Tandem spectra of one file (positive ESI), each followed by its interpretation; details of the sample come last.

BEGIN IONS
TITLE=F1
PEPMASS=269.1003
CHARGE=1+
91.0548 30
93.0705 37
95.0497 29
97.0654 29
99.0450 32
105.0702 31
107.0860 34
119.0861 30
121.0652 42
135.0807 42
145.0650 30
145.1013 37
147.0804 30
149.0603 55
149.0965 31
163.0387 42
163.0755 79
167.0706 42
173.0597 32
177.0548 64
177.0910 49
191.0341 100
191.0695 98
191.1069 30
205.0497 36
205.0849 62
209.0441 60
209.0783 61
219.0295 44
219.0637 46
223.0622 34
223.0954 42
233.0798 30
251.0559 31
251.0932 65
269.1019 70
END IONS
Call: Ion formula C13H17O6+; adduct and structure open. (p = 1.00). Elutes at 2.9 min.
Annotated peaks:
- 91.0548 C7H7+
- 93.0705 C7H9+
- 95.0497 C6H7O+
- 97.0654 C6H9O+
- 99.0450 C5H7O2+
- 105.0702 C8H9+
- 107.0860 C8H11+
- 119.0861 C9H11+
- 121.0652 C8H9O+
- 135.0807 C9H11O+
- 145.0650 C10H9O+
- 145.1013 C11H13+
- 147.0804 C10H11O+
- 149.0603 C9H9O2+
- 149.0965 C10H13O+
- 163.0387 C9H7O3+
- 163.0755 C10H11O2+
- 167.0706 C9H11O3+
- 173.0597 C11H9O2+ (loss of C2H8O4)
- 177.0548 C10H9O3+ (loss of C3H8O3)
- 177.0910 C11H13O2+ (loss of C2H4O4)
- 191.0341 C10H7O4+ (loss of C3H10O2)
- 191.1069 C12H15O2+ (loss of CH2O4)
- 205.0497 C11H9O4+ (loss of C2H8O2)
- 251.0932 C13H15O5+ (loss of H2O)
- 269.1019 C13H17O6+ (precursor)

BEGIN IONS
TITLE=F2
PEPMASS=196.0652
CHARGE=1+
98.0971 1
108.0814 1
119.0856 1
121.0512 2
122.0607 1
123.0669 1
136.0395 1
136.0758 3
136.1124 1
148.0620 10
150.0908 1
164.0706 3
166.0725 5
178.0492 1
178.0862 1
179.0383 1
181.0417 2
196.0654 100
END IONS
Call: Ion C7H10N5S+, likely [M+H]+ of C7H9N5S; structure open. (p = 0.99). Elutes at 3.0 min.
Annotated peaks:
- 121.0512 C5H5N4+ (loss of C2H5NS)
- 123.0669 C5H7N4+ (loss of C2H3NS)
- 136.0758 C6H8N4+•
- 148.0620 C6H6N5+ (loss of CH4S)
- 150.0908 C7H10N4+•
- 181.0417 C6H7N5S+•
- 196.0654 C7H10N5S+ (precursor)

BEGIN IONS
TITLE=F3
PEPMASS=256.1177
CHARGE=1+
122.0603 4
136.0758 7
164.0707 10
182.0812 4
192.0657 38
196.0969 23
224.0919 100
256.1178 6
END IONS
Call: Ion formula C12H18NO5+; adduct and structure open. (p = 1.00). Elutes at 3.4 min.
Annotated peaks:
- 122.0603 C7H8NO+
- 136.0758 C8H10NO+
- 164.0707 C9H10NO2+ (loss of C3H8O3)
- 182.0812 C9H12NO3+ (loss of C3H6O2)
- 192.0657 C10H10NO3+ (loss of C2H8O2)
- 196.0969 C10H14NO3+ (loss of C2H4O2)
- 224.0919 C11H14NO4+ (loss of CH4O)
- 256.1178 C12H18NO5+ (precursor)

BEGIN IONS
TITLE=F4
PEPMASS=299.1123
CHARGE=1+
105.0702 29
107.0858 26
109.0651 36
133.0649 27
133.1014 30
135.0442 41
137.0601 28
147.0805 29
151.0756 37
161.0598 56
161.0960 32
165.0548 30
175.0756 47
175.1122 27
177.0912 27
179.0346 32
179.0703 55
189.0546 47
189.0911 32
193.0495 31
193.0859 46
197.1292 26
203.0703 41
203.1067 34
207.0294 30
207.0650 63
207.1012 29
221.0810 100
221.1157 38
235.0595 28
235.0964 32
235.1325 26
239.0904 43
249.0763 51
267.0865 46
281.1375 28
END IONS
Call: Ion formula C14H19O7+; adduct and structure open. (p = 0.97). Elutes at 3.4 min.
Annotated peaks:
- 105.0702 C8H9+
- 107.0858 C8H11+
- 109.0651 C7H9O+
- 133.0649 C9H9O+
- 133.1014 C10H13+
- 135.0442 C8H7O2+
- 137.0601 C8H9O2+
- 147.0805 C10H11O+
- 151.0756 C9H11O2+
- 161.0598 C10H9O2+
- 161.0960 C11H13O+
- 165.0548 C9H9O3+
- 175.0756 C11H11O2+
- 175.1122 C12H15O+
- 177.0912 C11H13O2+
- 179.0346 C9H7O4+
- 179.0703 C10H11O3+
- 189.0546 C11H9O3+
- 189.0911 C12H13O2+
- 193.0495 C10H9O4+
- 193.0859 C11H13O3+
- 203.0703 C12H11O3+ (loss of C2H8O4)
- 203.1067 C13H15O2+ (loss of CH4O5)
- 221.0810 C12H13O4+ (loss of C2H6O3)
- 235.0964 C13H15O4+ (loss of CH2O2 + H2O)
- 249.0763 C13H13O5+ (loss of CH6O2)
- 267.0865 C13H15O6+ (loss of CH4O)

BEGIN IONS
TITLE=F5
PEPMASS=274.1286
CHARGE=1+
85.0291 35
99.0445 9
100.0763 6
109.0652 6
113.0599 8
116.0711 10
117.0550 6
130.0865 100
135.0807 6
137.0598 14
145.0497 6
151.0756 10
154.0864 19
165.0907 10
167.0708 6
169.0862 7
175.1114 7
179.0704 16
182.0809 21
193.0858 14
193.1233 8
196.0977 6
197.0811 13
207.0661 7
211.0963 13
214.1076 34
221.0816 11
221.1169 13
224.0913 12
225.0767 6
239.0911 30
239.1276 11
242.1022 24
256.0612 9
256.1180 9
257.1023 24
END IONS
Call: Ion formula C12H20NO6+; adduct and structure open. (p = 0.95). Elutes at 3.1 min.
Annotated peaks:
- 85.0291 C4H5O2+
- 99.0445 C5H7O2+
- 100.0763 C5H10NO+
- 109.0652 C7H9O+
- 113.0599 C6H9O2+
- 116.0711 C5H10NO2+
- 117.0550 C5H9O3+
- 130.0865 C6H12NO2+
- 135.0807 C9H11O+
- 137.0598 C8H9O2+
- 145.0497 C6H9O4+
- 151.0756 C9H11O2+
- 154.0864 C8H12NO2+
- 165.0907 C10H13O2+
- 167.0708 C9H11O3+
- 169.0862 C9H13O3+
- 179.0704 C10H11O3+ (loss of C2H9NO3)
- 182.0809 C9H12NO3+ (loss of C3H8O3)
- 193.0858 C11H13O3+ (loss of CH7NO3)
- 196.0977 C10H14NO3+ (loss of C2H6O3)
- 197.0811 C10H13O4+ (loss of C2H7NO2)
- 207.0661 C11H11O4+ (loss of CH9NO2)
- 211.0963 C11H15O4+ (loss of CH5NO2)
- 214.1076 C10H16NO4+ (loss of C2H4O2)
- 221.0816 C12H13O4+ (loss of 2 H2O + NH3)
- 225.0767 C11H13O5+ (loss of CH7NO)
- 242.1022 C11H16NO5+ (loss of CH4O)
- 256.1180 C12H18NO5+ (loss of H2O)
- 257.1023 C12H17O6+ (loss of NH3)

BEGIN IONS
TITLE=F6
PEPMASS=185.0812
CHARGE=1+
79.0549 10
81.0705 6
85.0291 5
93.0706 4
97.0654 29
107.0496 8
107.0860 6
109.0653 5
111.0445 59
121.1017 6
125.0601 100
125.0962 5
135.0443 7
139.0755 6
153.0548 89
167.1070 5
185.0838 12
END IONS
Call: Ion formula C9H13O4+; adduct and structure open. (p = 1.00). Elutes at 3.3 min.
Annotated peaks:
- 79.0549 C6H7+
- 81.0705 C6H9+
- 85.0291 C4H5O2+
- 93.0706 C7H9+ (loss of C2H4O4)
- 97.0654 C6H9O+ (loss of C3H4O3)
- 107.0496 C7H7O+ (loss of C2H6O3)
- 107.0860 C8H11+ (loss of CH2O4)
- 109.0653 C7H9O+ (loss of C2H4O3)
- 111.0445 C6H7O2+ (loss of C3H6O2)
- 125.0601 C7H9O2+ (loss of C2H4O2)
- 135.0443 C8H7O2+ (loss of CH6O2)
- 139.0755 C8H11O2+ (loss of CH2O2)
- 153.0548 C8H9O3+ (loss of CH4O)
- 185.0838 C9H13O4+ (precursor)

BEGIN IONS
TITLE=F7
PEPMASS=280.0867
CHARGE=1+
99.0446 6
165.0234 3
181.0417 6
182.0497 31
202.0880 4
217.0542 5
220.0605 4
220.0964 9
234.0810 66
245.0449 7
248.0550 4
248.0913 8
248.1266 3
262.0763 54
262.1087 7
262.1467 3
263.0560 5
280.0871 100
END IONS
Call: Ion C11H14N5O2S+, likely [M+H]+ of C11H13N5O2S; structure open. Class: Imidazopyrimidines. (p = 0.94). Elutes at 3.5 min.
Annotated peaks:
- 99.0446 C5H7O2+
- 165.0234 C6H5N4S+
- 182.0497 C6H8N5S+ (loss of C5H6O2)
- 217.0542 C10H9N4S+ (loss of CH5NO2)
- 220.0964 C10H12N4O2+•
- 234.0810 C10H12N5S+ (loss of CH2O2)
- 262.0763 C11H12N5OS+ (loss of H2O)
- 280.0871 C11H14N5O2S+ (precursor)
Structure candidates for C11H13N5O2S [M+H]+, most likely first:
- CSc1nc(NCC=C(C)C(=O)O)c2[nH]cnc2n1 (in silico) (22%)
- other (78%)

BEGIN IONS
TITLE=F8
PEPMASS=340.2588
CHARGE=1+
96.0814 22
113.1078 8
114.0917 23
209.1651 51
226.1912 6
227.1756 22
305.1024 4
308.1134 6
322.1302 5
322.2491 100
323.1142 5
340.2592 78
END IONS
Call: Ion formula C18H34N3O3+; adduct and structure open. Class: Lactams. (p = 0.98). Elutes at 3.1 min.
Annotated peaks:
- 96.0814 C6H10N+
- 113.1078 C6H13N2+
- 114.0917 C6H12NO+
- 209.1651 C12H21N2O+
- 227.1756 C12H23N2O2+
- 322.2491 C18H32N3O2+ (loss of H2O)
- 340.2592 C18H34N3O3+ (precursor)

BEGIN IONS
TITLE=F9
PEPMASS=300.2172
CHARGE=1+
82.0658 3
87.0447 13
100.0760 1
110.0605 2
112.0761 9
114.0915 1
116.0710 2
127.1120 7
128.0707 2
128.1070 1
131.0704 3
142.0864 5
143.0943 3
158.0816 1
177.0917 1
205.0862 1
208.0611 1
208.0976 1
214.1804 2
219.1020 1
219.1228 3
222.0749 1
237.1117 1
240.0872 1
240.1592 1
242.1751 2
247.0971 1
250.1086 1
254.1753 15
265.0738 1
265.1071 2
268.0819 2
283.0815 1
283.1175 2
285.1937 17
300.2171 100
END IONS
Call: Ion formula C16H30NO4+; adduct and structure open. (p = 0.98). Elutes at 3.0 min.
Annotated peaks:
- 82.0658 C5H8N+
- 87.0447 C4H7O2+
- 100.0760 C5H10NO+
- 110.0605 C6H8NO+
- 112.0761 C6H10NO+
- 114.0915 C6H12NO+
- 116.0710 C5H10NO2+
- 127.1120 C8H15O+
- 128.0707 C6H10NO2+
- 128.1070 C7H14NO+
- 131.0704 C6H11O3+
- 142.0864 C7H12NO2+
- 158.0816 C7H12NO3+
- 214.1804 C12H24NO2+ (loss of C4H6O2)
- 240.1592 C13H22NO3+ (loss of C3H8O)
- 242.1751 C13H24NO3+ (loss of C3H6O)
- 254.1753 C14H24NO3+ (loss of C2H6O)
- 300.2171 C16H30NO4+ (precursor)

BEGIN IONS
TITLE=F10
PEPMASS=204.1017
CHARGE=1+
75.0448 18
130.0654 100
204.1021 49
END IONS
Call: Ion formula C12H14NO2+; adduct and structure open. (p = 0.99). Elutes at 3.3 min.
Annotated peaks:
- 75.0448 C3H7O2+
- 130.0654 C9H8N+ (loss of C3H6O2)
- 204.1021 C12H14NO2+ (precursor)

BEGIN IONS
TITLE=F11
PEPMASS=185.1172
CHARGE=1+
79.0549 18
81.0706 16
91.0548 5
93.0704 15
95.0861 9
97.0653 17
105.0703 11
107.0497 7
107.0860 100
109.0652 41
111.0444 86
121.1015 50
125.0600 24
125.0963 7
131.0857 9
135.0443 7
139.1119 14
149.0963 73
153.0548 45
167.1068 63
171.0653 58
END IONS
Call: Ion formula C10H17O3+; adduct and structure open. (p = 1.00). Elutes at 3.5 min.
Annotated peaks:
- 79.0549 C6H7+
- 81.0706 C6H9+
- 91.0548 C7H7+ (loss of C3H10O3)
- 93.0704 C7H9+ (loss of C3H8O3)
- 95.0861 C7H11+ (loss of C3H6O3)
- 97.0653 C6H9O+ (loss of C4H8O2)
- 105.0703 C8H9+ (loss of C2H8O3)
- 107.0497 C7H7O+ (loss of C3H10O2)
- 107.0860 C8H11+ (loss of C2H6O3)
- 109.0652 C7H9O+ (loss of C3H8O2)
- 111.0444 C6H7O2+ (loss of C4H10O)
- 121.1015 C9H13+ (loss of CH2O2 + H2O)
- 125.0600 C7H9O2+ (loss of C3H8O)
- 125.0963 C8H13O+ (loss of C2H4O2)
- 131.0857 C10H11+ (loss of 3 H2O)
- 139.1119 C9H15O+ (loss of CH2O2)
- 149.0963 C10H13O+ (loss of 2 H2O)
- 167.1068 C10H15O2+ (loss of H2O)

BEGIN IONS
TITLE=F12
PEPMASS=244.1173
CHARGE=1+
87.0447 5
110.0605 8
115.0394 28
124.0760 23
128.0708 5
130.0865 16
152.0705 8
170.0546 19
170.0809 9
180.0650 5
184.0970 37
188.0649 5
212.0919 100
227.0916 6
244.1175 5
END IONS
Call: Ion C11H18NO5+, likely [M+H]+ of C11H17NO5; structure open. Class: Carboxylic acids and derivatives. (p = 0.74). Elutes at 3.3 min.
Annotated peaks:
- 87.0447 C4H7O2+
- 110.0605 C6H8NO+
- 115.0394 C5H7O3+
- 124.0760 C7H10NO+
- 128.0708 C6H10NO2+
- 130.0865 C6H12NO2+
- 152.0705 C8H10NO2+ (loss of C3H8O3)
- 170.0809 C8H12NO3+ (loss of C3H6O2)
- 184.0970 C9H14NO3+ (loss of C2H4O2)
- 212.0919 C10H14NO4+ (loss of CH4O)
- 227.0916 C11H15O5+ (loss of NH3)
- 244.1175 C11H18NO5+ (precursor)
Structure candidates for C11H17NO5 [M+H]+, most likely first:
- methyl 1-(4-methoxy-4-oxobutanoyl)pyrrolidine-2-carboxylate, COC(=O)CCC(=O)N1CCCC1C(=O)OC (27%)
- other (73%)

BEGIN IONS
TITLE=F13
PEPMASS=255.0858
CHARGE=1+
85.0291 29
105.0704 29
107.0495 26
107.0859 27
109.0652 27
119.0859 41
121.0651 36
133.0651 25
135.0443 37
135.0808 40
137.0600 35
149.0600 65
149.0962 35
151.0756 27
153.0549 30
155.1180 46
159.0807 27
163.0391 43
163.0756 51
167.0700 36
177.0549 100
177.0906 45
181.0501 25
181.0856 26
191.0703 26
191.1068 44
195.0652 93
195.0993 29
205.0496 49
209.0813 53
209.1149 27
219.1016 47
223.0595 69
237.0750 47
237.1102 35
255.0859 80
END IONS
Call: Ion formula C12H15O6+; adduct and structure open. (p = 0.96). Elutes at 3.0 min.
Annotated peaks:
- 85.0291 C4H5O2+
- 105.0704 C8H9+
- 107.0495 C7H7O+
- 107.0859 C8H11+
- 109.0652 C7H9O+
- 119.0859 C9H11+
- 121.0651 C8H9O+
- 133.0651 C9H9O+
- 135.0443 C8H7O2+
- 135.0808 C9H11O+
- 137.0600 C8H9O2+
- 149.0600 C9H9O2+
- 149.0962 C10H13O+
- 151.0756 C9H11O2+
- 153.0549 C8H9O3+
- 159.0807 C11H11O+ (loss of CH4O5)
- 163.0391 C9H7O3+ (loss of C3H8O3)
- 163.0756 C10H11O2+ (loss of C2H4O4)
- 167.0700 C9H11O3+ (loss of C3H4O3)
- 177.0549 C10H9O3+ (loss of C2H6O3)
- 181.0501 C9H9O4+ (loss of C3H6O2)
- 191.0703 C11H11O3+ (loss of CH2O2 + H2O)
- 195.0652 C10H11O4+ (loss of C2H4O2)
- 205.0496 C11H9O4+ (loss of CH6O2)
- 209.0813 C11H13O4+ (loss of CH2O2)
- 255.0859 C12H15O6+ (precursor)

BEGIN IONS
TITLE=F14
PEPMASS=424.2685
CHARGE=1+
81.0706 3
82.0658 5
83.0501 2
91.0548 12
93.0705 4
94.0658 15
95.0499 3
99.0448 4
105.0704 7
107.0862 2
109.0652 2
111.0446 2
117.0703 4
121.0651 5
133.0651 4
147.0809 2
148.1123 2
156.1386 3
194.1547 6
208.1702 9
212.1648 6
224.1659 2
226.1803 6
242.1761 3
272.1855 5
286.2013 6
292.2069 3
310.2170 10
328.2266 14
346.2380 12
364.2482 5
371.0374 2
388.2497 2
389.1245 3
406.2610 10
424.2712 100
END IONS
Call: Ion formula C23H38NO6+; adduct and structure open. (p = 1.00). Elutes at 3.1 min.
Annotated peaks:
- 81.0706 C6H9+
- 82.0658 C5H8N+
- 83.0501 C5H7O+
- 91.0548 C7H7+
- 93.0705 C7H9+
- 94.0658 C6H8N+
- 95.0499 C6H7O+
- 99.0448 C5H7O2+
- 105.0704 C8H9+
- 107.0862 C8H11+
- 109.0652 C7H9O+
- 111.0446 C6H7O2+
- 117.0703 C9H9+
- 121.0651 C8H9O+
- 133.0651 C9H9O+
- 147.0809 C10H11O+
- 148.1123 C10H14N+
- 156.1386 C9H18NO+
- 194.1547 C12H20NO+
- 208.1702 C13H22NO+
- 212.1648 C12H22NO2+
- 224.1659 C13H22NO2+
- 226.1803 C13H24NO2+
- 242.1761 C13H24NO3+
- 272.1855 C14H26NO4+
- 286.2013 C15H28NO4+
- 292.2069 C21H26N+
- 310.2170 C21H28NO+
- 346.2380 C21H32NO3+ (loss of C2H6O3)
- 364.2482 C21H34NO4+ (loss of C2H4O2)
- 388.2497 C23H34NO4+ (loss of 2 H2O)
- 406.2610 C23H36NO5+ (loss of H2O)
- 424.2712 C23H38NO6+ (precursor)

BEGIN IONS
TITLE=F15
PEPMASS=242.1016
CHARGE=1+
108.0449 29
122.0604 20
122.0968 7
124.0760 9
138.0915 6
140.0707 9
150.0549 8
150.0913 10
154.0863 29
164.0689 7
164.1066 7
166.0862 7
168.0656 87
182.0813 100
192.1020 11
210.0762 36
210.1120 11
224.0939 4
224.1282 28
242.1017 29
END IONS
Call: Ion C11H16NO5+, likely [M+H]+ of C11H15NO5; structure open. (p = 0.89). Elutes at 3.2 min.
Annotated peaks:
- 108.0449 C6H6NO+
- 122.0604 C7H8NO+
- 122.0968 C8H12N+
- 124.0760 C7H10NO+
- 138.0915 C8H12NO+
- 140.0707 C7H10NO2+
- 150.0549 C8H8NO2+ (loss of C3H8O3)
- 150.0913 C9H12NO+ (loss of C2H4O4)
- 154.0863 C8H12NO2+ (loss of C3H4O3)
- 166.0862 C9H12NO2+ (loss of C2H4O3)
- 168.0656 C8H10NO3+ (loss of C3H6O2)
- 182.0813 C9H12NO3+ (loss of C2H4O2)
- 210.0762 C10H12NO4+ (loss of CH4O)
- 242.1017 C11H16NO5+ (precursor)

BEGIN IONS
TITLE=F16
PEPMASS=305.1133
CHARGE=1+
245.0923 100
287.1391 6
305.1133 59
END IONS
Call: Ion formula probably C15H17N2O5+. (p = 0.55). Elutes at 2.9 min.
Annotated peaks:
- 245.0923 C13H13N2O3+ (loss of C2H4O2)
- 305.1133 C15H17N2O5+ (precursor)

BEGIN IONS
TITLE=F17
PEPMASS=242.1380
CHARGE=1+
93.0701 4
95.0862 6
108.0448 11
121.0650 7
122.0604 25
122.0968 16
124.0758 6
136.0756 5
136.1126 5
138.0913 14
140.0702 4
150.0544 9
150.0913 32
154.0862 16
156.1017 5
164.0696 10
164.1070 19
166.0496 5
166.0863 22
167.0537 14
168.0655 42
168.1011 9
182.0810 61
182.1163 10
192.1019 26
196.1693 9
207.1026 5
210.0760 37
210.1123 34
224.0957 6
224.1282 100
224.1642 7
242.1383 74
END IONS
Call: Ion formula C12H20NO4+; adduct and structure open. (p = 0.99). Elutes at 3.2 min.
Annotated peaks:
- 93.0701 C7H9+
- 95.0862 C7H11+
- 108.0448 C6H6NO+
- 121.0650 C8H9O+
- 122.0604 C7H8NO+
- 122.0968 C8H12N+
- 124.0758 C7H10NO+
- 136.0756 C8H10NO+
- 136.1126 C9H14N+
- 138.0913 C8H12NO+
- 140.0702 C7H10NO2+
- 150.0913 C9H12NO+ (loss of C3H8O3)
- 154.0862 C8H12NO2+ (loss of C4H8O2)
- 156.1017 C8H14NO2+ (loss of C4H6O2)
- 164.1070 C10H14NO+ (loss of C2H6O3)
- 166.0863 C9H12NO2+ (loss of C3H8O2)
- 168.0655 C8H10NO3+ (loss of C4H10O)
- 182.0810 C9H12NO3+ (loss of C3H8O)
- 192.1019 C11H14NO2+ (loss of CH6O2)
- 207.1026 C12H15O3+ (loss of H2O + NH3)
- 210.1123 C11H16NO3+ (loss of CH4O)
- 224.1282 C12H18NO3+ (loss of H2O)
- 242.1383 C12H20NO4+ (precursor)

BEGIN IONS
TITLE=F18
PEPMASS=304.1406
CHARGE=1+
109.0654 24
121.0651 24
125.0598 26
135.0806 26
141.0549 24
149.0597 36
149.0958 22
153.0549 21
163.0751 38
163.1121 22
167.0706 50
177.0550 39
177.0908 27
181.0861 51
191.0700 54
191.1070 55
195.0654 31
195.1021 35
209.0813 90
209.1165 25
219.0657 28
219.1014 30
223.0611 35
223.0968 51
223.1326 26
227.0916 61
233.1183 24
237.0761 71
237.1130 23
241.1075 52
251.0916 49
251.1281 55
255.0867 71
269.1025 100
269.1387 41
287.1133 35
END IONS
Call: Ion C13H22NO7+, likely [M+NH4]+ of C13H18O7; structure open. (p = 0.93). Elutes at 3.4 min.
Annotated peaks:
- 109.0654 C7H9O+
- 121.0651 C8H9O+
- 125.0598 C7H9O2+
- 135.0806 C9H11O+
- 141.0549 C7H9O3+
- 149.0597 C9H9O2+
- 149.0958 C10H13O+
- 153.0549 C8H9O3+
- 163.0751 C10H11O2+
- 163.1121 C11H15O+
- 167.0706 C9H11O3+
- 177.0550 C10H9O3+
- 177.0908 C11H13O2+
- 181.0861 C10H13O3+
- 191.1070 C12H15O2+
- 195.0654 C10H11O4+
- 195.1021 C11H15O3+
- 209.0813 C11H13O4+ (loss of C2H9NO3)
- 219.0657 C12H11O4+ (loss of CH11NO3)
- 223.0611 C11H11O5+ (loss of C2H11NO2)
- 223.0968 C12H15O4+ (loss of CH7NO3)
- 227.0916 C11H15O5+ (loss of C2H7NO2)
- 237.0761 C12H13O5+ (loss of CH9NO2)
- 241.1075 C12H17O5+ (loss of CH5NO2)
- 251.0916 C13H15O5+ (loss of 2 H2O + NH3)
- 255.0867 C12H15O6+ (loss of CH7NO)
- 269.1025 C13H17O6+ (loss of H2O + NH3)
- 287.1133 C13H19O7+ (loss of NH3)

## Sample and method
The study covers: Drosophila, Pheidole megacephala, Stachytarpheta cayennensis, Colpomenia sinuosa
Instrument: Q Exactive
Preparation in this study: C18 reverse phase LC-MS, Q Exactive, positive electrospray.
Sample: extract: methanol (100%); method: C18 reverse phase, positive mode, Q Exactive; material: seawater dissolved organic matter; latitude and longitude as deposited: 21.64 N, 158.06 W
Study: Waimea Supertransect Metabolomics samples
